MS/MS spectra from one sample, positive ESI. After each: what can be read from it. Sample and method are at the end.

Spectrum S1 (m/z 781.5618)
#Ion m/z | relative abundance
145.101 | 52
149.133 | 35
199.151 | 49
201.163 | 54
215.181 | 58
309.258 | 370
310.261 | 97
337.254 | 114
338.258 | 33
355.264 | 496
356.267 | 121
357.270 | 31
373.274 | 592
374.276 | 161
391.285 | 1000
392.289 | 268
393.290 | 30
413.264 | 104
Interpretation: The ion is C48H77O8+. Class: Steroids and steroid derivatives. (p = 1.00). Observed at 305 s.
Fragment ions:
  145.101 C11H13+
  215.181 C16H23+
  309.258 C23H33+
  337.254 C24H33O+
  355.264 C24H35O2+
  373.274 C24H37O3+
  391.285 C24H39O4+

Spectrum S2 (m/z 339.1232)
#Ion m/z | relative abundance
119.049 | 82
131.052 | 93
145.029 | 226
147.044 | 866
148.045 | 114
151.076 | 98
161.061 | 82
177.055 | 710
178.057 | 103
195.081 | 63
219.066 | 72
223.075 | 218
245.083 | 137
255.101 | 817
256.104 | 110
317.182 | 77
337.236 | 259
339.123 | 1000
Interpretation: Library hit: Demethoxycurcumin; C20H18O5; [M+H]+; COc1cc(C=CC(=O)CC(=O)C=Cc2ccc(O)cc2)ccc1O. Observed at 301 s.
Fragment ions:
  145.029 C9H5O2+
  147.044 C9H7O2+ coumaroyl acylium
  151.076 C9H11O2+
  161.061 C10H9O2+
  177.055 C10H9O3+ feruloyl acylium
  195.081 C14H11O+
  219.066 C12H11O4+
  245.083 C14H13O4+
  339.123 C20H19O5+ (precursor)

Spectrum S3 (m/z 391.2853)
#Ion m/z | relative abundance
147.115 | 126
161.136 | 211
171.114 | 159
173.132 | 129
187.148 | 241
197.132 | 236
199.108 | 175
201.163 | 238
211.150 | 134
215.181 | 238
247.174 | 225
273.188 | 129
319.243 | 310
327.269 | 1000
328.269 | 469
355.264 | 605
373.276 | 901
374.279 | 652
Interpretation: The ion is C24H39O4+. (p = 0.99). Observed at 287 s.
Fragment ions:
  197.132 C15H17+
  211.150 C16H19+
  215.181 C16H23+
  319.243 C24H31+
  327.269 C23H35O+
  355.264 C24H35O2+
  373.276 C24H37O3+

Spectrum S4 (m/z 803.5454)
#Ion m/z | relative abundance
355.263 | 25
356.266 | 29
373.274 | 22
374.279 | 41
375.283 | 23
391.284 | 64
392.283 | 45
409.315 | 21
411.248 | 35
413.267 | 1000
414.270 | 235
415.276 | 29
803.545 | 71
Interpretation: The ion is C48H76NaO8+. Class: Steroids and steroid derivatives. (p = 1.00). Observed at 305 s.
Fragment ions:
  413.267 C24H38NaO4+
  803.545 C48H76NaO8+ (precursor)

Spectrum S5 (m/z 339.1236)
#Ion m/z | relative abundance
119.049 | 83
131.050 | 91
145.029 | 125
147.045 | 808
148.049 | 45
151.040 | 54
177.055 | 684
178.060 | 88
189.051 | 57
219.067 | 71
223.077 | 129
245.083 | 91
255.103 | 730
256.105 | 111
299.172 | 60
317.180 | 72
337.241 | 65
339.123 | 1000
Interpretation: Demethoxycurcumin, C20H18O5, [M+H]+, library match (level 2). SMILES COc1cc(C=CC(=O)CC(=O)C=Cc2ccc(O)cc2)ccc1O. Observed at 299 s.
Fragment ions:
  119.049 C8H7O+
  131.050 C9H7O+
  145.029 C9H5O2+
  147.045 C9H7O2+ coumaroyl acylium
  151.040 C8H7O3+
  177.055 C10H9O3+ feruloyl acylium
  219.067 C12H11O4+
  223.077 C15H11O2+
  245.083 C14H13O4+
  255.103 C16H15O3+
  339.123 C20H19O5+ (precursor)

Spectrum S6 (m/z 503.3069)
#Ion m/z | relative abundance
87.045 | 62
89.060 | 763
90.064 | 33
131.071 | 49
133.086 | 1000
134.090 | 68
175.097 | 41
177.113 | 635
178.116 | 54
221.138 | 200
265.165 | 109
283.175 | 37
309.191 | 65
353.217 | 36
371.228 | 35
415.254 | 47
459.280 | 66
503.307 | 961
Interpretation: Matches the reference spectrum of undecaethylene glycol. Formula C22H46O12, ion [M+H]+, structure OCCOCCOCCOCCOCCOCCOCCOCCOCCOCCOCCO. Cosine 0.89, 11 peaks. Observed at 168 s.
Fragment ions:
  87.045 C4H7O2+
  89.060 C4H9O2+
  131.071 C6H11O3+
  133.086 C6H13O3+
  175.097 C8H15O4+
  177.113 C8H17O4+
  221.138 C10H21O5+
  265.165 C12H25O6+
  283.175 C12H27O7+
  503.307 C22H47O12+ (precursor)

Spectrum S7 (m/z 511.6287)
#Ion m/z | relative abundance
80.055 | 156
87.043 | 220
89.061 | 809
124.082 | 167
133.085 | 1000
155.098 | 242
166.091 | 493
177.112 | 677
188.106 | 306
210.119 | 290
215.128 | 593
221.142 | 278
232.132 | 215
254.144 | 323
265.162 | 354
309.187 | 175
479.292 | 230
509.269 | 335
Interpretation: Unassigned. Observed at 227 s.

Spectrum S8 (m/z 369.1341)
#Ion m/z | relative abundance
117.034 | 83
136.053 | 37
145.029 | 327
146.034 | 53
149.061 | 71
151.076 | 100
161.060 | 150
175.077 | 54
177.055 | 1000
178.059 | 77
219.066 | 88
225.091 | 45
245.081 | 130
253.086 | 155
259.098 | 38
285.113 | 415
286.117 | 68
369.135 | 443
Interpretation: Level 2: curcumin | C21H20O6 | [M+H]+ | COc1cc(C=CC(=O)CC(=O)C=Cc2ccc(O)c(OC)c2)ccc1O Alternative with the same formula: COc1cc(C=CC(=O)C=C(O)C=Cc2ccc(O)c(OC)c2)ccc1O. Observed at 305 s.
Fragment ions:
  117.034 C8H5O+
  145.029 C9H5O2+
  149.061 C9H9O2+
  151.076 C9H11O2+
  161.060 C10H9O2+
  175.077 C11H11O2+
  177.055 C10H9O3+
  219.066 C12H11O4+
  225.091 C15H13O2+
  245.081 C14H13O4+
  253.086 C16H13O3+
  259.098 C15H15O4+
  285.113 C17H17O4+
  369.135 C21H21O6+ (precursor)

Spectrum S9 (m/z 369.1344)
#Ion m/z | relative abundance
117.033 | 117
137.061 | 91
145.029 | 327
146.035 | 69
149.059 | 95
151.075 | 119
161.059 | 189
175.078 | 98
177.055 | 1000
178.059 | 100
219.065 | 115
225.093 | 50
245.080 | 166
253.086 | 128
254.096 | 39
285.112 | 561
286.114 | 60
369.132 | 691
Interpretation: C21H20O6, seen as [M+H]+. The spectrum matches curcumin, COc1cc(C=CC(=O)CC(=O)C=Cc2ccc(O)c(OC)c2)ccc1O (MSI level 2). Ambiguous: COc1cc(C=CC(=O)C=C(O)C=Cc2ccc(O)c(OC)c2)ccc1O fits too. Observed at 303 s.
Fragment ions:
  117.033 C8H5O+
  137.061 C8H9O2+
  145.029 C9H5O2+
  177.055 C10H9O3+
  219.065 C12H11O4+
  225.093 C15H13O2+
  253.086 C16H13O3+
  369.132 C21H21O6+ (precursor)

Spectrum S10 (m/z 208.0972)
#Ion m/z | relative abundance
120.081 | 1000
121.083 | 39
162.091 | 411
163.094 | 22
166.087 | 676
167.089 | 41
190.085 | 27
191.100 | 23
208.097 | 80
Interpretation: C11H13NO3, seen as [M+H]+. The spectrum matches N-acetylphenylalanine, CC(=O)NC(Cc1ccccc1)C(=O)O (MSI level 2). Regioisomers cannot be ruled out by MS2. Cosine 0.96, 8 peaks. Observed at 162 s.
Fragment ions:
  120.081 C8H10N+ phenylalanine immonium
  166.087 C9H12NO2+
  208.097 C11H14NO3+ (precursor)

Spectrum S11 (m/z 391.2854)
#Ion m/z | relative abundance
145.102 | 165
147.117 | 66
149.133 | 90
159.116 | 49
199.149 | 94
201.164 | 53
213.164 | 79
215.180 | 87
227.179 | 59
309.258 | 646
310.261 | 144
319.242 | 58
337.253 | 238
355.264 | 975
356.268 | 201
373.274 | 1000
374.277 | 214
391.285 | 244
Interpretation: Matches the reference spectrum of 12-Ketolithocholic acid. Formula C24H38O4, ion [M+H]+, structure C12CC(=O)C3(C)C(C(C)CCC(=O)O)CCC3C1CCC1CC(O)CCC12C. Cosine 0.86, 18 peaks. Observed at 305 s.
Fragment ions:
  145.102 C11H13+
  149.133 C11H17+
  199.149 C15H19+
  201.164 C15H21+
  213.164 C16H21+
  215.180 C16H23+
  309.258 C23H33+
  319.242 C24H31+
  337.253 C24H33O+
  355.264 C24H35O2+
  373.274 C24H37O3+
  391.285 C24H39O4+ (precursor)

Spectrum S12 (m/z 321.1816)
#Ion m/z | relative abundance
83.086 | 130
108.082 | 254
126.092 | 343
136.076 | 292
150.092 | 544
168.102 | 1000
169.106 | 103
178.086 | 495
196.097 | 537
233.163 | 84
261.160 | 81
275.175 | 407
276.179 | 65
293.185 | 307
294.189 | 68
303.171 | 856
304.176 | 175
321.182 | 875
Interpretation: C17H25N2O4+; most likely C17H24N2O4 as [M+H]+. No structure assigned. (p = 0.91). Observed at 210 s.
Fragment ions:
  83.086 C6H11+
  126.092 C7H12NO+
  136.076 C8H10NO+
  150.092 C9H12NO+
  168.102 C9H14NO2+
  178.086 C10H12NO2+
  196.097 C10H14NO3+
  261.160 C15H21N2O2+
  303.171 C17H23N2O3+
  321.182 C17H25N2O4+ (precursor)

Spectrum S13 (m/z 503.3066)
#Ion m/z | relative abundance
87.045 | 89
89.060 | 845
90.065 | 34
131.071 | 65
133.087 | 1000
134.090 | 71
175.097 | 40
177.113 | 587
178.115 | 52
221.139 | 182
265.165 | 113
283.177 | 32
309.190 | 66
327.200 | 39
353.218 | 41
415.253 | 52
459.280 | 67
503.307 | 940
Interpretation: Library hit: undecaethylene glycol; C22H46O12; [M+H]+; OCCOCCOCCOCCOCCOCCOCCOCCOCCOCCOCCO. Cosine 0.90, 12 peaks. Observed at 168 s.
Fragment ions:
  87.045 C4H7O2+
  89.060 C4H9O2+
  131.071 C6H11O3+
  133.087 C6H13O3+
  175.097 C8H15O4+
  177.113 C8H17O4+
  221.139 C10H21O5+
  265.165 C12H25O6+
  283.177 C12H27O7+
  503.307 C22H47O12+ (precursor)

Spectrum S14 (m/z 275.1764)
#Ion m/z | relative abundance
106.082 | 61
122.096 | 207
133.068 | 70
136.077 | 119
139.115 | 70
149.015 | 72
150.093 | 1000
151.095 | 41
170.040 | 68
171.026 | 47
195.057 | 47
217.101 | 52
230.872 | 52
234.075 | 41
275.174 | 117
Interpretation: No annotation. Observed at 249 s.

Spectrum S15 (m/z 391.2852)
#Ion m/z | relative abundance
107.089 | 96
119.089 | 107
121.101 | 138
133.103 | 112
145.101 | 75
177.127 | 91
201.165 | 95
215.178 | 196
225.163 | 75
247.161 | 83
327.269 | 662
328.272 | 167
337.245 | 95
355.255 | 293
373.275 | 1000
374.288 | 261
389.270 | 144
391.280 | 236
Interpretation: The ion is C24H39O4+. (p = 0.99). Observed at 289 s.
Fragment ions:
  121.101 C9H13+
  145.101 C11H13+
  201.165 C15H21+
  327.269 C23H35O+
  373.275 C24H37O3+

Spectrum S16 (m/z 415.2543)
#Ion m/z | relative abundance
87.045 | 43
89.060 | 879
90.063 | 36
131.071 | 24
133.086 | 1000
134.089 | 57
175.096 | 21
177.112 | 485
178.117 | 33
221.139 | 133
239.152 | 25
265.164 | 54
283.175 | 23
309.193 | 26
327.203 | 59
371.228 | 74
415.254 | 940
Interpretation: Putatively Nonaethylene glycol (C18H38O10, [M+H]+): OCCOCCOCCOCCOCCOCCOCCOCCOCCO. Observed at 158 s.
Fragment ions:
  87.045 C4H7O2+
  89.060 C4H9O2+
  131.071 C6H11O3+
  133.086 C6H13O3+
  177.112 C8H17O4+
  221.139 C10H21O5+
  283.175 C12H27O7+
  309.193 C14H29O7+
  327.203 C14H31O8+
  371.228 C16H35O9+
  415.254 C18H39O10+ (precursor)

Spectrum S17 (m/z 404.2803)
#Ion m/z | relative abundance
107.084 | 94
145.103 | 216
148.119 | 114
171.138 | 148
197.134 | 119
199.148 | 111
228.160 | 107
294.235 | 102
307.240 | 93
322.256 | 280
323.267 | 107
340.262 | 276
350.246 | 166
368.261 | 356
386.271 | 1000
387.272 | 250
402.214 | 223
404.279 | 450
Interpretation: The ion is C24H38NO4+. (p = 0.93). Observed at 295 s.
Ranked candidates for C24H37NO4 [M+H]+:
  0.07 CC(CCC(=O)O)C1CCC2C3CCC4CC(=O)CCC4(C)C3CC(=O)NC12C
  0.03 Flavichalasine G, CC1=CC2C=C(C)C(C)C3C(CC(C)C)NC(=O)C23C(=O)CCC(O)C(O)CC1
  0.90 other
Fragment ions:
  145.103 C11H13+
  171.138 C10H19O2+
  197.134 C15H17+
  199.148 C15H19+
  228.160 C12H22NO3+
  294.235 C22H30+•
  350.246 C21H34O4+•
  368.261 C24H34NO2+
  386.271 C24H36NO3+
  404.279 C24H38NO4+ (precursor)

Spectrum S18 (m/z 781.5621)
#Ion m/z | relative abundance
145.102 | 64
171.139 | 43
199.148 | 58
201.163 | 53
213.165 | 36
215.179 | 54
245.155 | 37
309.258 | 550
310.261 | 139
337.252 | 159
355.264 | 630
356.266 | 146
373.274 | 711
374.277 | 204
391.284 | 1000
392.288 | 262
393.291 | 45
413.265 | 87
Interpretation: The ion is C48H77O8+. Class: Steroids and steroid derivatives. (p = 1.00). Observed at 304 s.
Fragment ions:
  145.102 C11H13+
  171.139 C10H19O2+
  309.258 C23H33+
  337.252 C24H33O+
  355.264 C24H35O2+
  373.274 C24H37O3+
  391.284 C24H39O4+

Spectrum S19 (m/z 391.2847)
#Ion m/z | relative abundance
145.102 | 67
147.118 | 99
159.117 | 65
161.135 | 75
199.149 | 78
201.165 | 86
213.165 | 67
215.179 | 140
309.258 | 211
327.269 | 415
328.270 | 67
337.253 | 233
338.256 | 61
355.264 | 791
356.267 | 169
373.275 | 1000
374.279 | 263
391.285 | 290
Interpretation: Tentative: 12-Ketolithocholic acid (C24H38O4, [M+H]+), C(CC(C)C1CCC2C3CCC4CC(O)CCC4(C)C3CC(=O)C12C)C(=O)O, or a close isomer. Observed at 293 s.
Fragment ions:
  145.102 C11H13+
  147.118 C11H15+
  159.117 C12H15+
  199.149 C15H19+
  201.165 C15H21+
  213.165 C16H21+
  309.258 C23H33+
  327.269 C23H35O+
  337.253 C24H33O+
  355.264 C24H35O2+
  373.275 C24H37O3+
  391.285 C24H39O4+ (precursor)

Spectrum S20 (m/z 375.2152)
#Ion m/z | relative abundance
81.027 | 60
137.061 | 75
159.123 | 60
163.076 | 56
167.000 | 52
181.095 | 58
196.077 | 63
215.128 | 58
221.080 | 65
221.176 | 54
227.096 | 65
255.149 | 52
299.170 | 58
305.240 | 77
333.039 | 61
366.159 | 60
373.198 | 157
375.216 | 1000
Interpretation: Unassigned. Observed at 252 s.

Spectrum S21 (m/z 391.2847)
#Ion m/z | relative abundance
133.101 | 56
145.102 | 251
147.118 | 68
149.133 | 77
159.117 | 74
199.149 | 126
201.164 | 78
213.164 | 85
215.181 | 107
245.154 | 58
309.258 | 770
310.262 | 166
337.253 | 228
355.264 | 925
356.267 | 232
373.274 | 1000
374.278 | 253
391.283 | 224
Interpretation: [M+H]+, C24H38O4, CC12C(=O)CC3C(CCC4CC(O)CCC43C)C1CCC2C(C)CCC(=O)O, 12-Ketolithocholic acid [level 2]. Observed at 303 s.
Fragment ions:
  133.101 C10H13+
  145.102 C11H13+
  147.118 C11H15+
  149.133 C11H17+
  159.117 C12H15+
  199.149 C15H19+
  201.164 C15H21+
  213.164 C16H21+
  215.181 C16H23+
  245.154 C16H21O2+
  309.258 C23H33+
  337.253 C24H33O+
  355.264 C24H35O2+
  373.274 C24H37O3+
  391.283 C24H39O4+ (precursor)

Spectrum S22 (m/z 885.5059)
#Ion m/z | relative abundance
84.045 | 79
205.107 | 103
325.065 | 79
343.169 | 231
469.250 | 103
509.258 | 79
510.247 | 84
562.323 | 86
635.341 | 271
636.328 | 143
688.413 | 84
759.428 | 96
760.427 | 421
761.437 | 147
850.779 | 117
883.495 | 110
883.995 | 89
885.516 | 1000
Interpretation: Not annotated. Observed at 258 s.

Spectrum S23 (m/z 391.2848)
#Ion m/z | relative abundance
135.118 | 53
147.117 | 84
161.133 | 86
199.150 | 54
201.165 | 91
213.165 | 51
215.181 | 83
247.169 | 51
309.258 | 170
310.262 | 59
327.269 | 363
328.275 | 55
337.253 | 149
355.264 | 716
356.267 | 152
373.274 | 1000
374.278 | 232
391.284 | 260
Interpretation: Level 3: C24H38O4 | [M+H]+ | 12-Ketolithocholic acid or isomer | CC(CCC(=O)O)C1CCC2C3CCC4CC(O)CCC4(C)C3CC(=O)C12C. Observed at 294 s.
Fragment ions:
  135.118 C10H15+
  147.117 C11H15+
  161.133 C12H17+
  199.150 C15H19+
  201.165 C15H21+
  213.165 C16H21+
  215.181 C16H23+
  309.258 C23H33+
  327.269 C23H35O+
  337.253 C24H33O+
  355.264 C24H35O2+
  373.274 C24H37O3+
  391.284 C24H39O4+ (precursor)

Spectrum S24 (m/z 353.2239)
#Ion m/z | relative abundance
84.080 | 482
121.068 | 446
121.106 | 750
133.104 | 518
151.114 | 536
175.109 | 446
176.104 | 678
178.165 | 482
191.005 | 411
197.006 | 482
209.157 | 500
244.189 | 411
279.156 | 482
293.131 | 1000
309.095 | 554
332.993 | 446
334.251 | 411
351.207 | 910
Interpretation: No confident match or formula. Observed at 253 s.

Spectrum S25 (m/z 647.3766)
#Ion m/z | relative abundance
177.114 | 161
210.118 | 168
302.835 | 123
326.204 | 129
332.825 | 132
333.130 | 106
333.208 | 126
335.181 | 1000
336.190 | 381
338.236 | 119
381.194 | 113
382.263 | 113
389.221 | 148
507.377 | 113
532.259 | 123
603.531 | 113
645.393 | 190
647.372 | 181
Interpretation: No confident match or formula. Observed at 283 s.

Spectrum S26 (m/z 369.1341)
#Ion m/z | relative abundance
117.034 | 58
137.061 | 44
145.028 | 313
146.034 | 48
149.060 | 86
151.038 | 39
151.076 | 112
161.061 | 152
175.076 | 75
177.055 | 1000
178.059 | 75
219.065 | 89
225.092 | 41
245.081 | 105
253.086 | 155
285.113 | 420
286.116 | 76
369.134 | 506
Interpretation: Putatively curcumin (C21H20O6, [M+H]+): COc1cc(C=CC(=O)CC(=O)C=Cc2ccc(O)c(OC)c2)ccc1O The isomer COc1cc(C=CC(=O)C=C(O)C=Cc2ccc(O)c(OC)c2)ccc1O fits about as well. Observed at 304 s.
Fragment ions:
  117.034 C8H5O+
  137.061 C8H9O2+
  145.028 C9H5O2+
  149.060 C9H9O2+
  151.076 C9H11O2+
  161.061 C10H9O2+
  175.076 C11H11O2+
  177.055 C10H9O3+
  219.065 C12H11O4+
  225.092 C15H13O2+
  245.081 C14H13O4+
  285.113 C17H17O4+
  369.134 C21H21O6+ (precursor)

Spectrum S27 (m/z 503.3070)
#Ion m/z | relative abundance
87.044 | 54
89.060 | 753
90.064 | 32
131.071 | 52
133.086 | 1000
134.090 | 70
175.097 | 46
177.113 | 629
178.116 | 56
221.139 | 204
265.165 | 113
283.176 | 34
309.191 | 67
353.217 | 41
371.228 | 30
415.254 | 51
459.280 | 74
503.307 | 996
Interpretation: [M+H]+, C22H46O12, OCCOCCOCCOCCOCCOCCOCCOCCOCCOCCOCCO, undecaethylene glycol [level 2]. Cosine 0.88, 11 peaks. Observed at 169 s.
Fragment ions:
  87.044 C4H7O2+
  89.060 C4H9O2+
  131.071 C6H11O3+
  133.086 C6H13O3+
  175.097 C8H15O4+
  177.113 C8H17O4+
  221.139 C10H21O5+
  265.165 C12H25O6+
  283.176 C12H27O7+
  503.307 C22H47O12+ (precursor)

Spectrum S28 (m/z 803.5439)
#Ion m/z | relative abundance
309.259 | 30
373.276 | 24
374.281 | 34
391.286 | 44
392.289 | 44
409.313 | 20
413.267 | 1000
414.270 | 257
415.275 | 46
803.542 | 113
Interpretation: The ion is C48H76NaO8+. Class: Steroids and steroid derivatives. (p = 1.00). Observed at 305 s.
Fragment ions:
  391.286 C24H39O4+
  413.267 C24H38NaO4+
  803.542 C48H76NaO8+ (precursor)

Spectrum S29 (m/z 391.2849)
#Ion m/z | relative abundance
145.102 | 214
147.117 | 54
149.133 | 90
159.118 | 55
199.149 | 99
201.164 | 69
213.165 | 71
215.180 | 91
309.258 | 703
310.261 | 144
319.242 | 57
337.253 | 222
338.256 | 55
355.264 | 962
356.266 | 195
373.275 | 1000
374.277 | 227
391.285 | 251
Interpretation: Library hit: 12-Ketolithocholic acid; C24H38O4; [M+H]+; C12CCC(C(C)CCC(=O)O)C1(C)C(=O)CC1C2CCC2CC(O)CCC21C. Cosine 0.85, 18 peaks. Observed at 304 s.
Fragment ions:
  145.102 C11H13+
  149.133 C11H17+
  199.149 C15H19+
  201.164 C15H21+
  213.165 C16H21+
  215.180 C16H23+
  309.258 C23H33+
  319.242 C24H31+
  337.253 C24H33O+
  355.264 C24H35O2+
  373.275 C24H37O3+
  391.285 C24H39O4+ (precursor)

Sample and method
Species: Homo sapiens
Mass spectrometer: maXis
Study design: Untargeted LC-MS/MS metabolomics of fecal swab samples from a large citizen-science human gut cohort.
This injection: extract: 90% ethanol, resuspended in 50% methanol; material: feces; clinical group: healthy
Project: AmericanGut3K dataset
Tags: Fecal
MassIVE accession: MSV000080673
